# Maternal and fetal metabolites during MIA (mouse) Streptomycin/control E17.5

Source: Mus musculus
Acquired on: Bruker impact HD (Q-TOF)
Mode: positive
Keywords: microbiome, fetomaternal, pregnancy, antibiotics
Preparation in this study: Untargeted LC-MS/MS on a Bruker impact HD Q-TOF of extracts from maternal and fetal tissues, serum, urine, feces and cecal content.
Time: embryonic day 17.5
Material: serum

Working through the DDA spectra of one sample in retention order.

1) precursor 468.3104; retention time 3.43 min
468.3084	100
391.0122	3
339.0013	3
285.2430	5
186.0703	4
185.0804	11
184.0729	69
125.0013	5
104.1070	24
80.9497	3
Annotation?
Fragments are those of a lysophosphatidylcholine. Mass fits LPC 14:0, C22H46NO7P, as [M+H]+.
Assigned peaks: 104.1070: C5H14NO+; 125.0013: C2H6O4P+; 184.0729: C5H15NO4P+; 185.0804: C9H13O4+; 285.2430: C17H33O3+ loss of C5H14NO4P; 468.3084: precursor

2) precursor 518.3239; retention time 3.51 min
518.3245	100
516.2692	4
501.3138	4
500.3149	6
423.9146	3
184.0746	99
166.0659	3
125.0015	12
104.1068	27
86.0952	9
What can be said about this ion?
Fragments are those of a lysophosphatidylcholine. Mass fits LPC 18:3, C26H48NO7P, as [M+H]+.
Assigned peaks: 104.1068: C5H14NO+; 184.0746: C5H15NO4P+; 500.3149: C26H47NO6P+ loss of H2O; 518.3245: precursor

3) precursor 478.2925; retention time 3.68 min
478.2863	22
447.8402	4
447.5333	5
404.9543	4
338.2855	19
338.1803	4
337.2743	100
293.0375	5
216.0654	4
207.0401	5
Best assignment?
Lipid: LPE 18:2 (C23H44NO7P, [M+H]+).
Assigned peaks: 337.2743: C21H37O3+ loss of C2H8NO4P; 338.2855: C17H41NO3P+ loss of C6H4O4
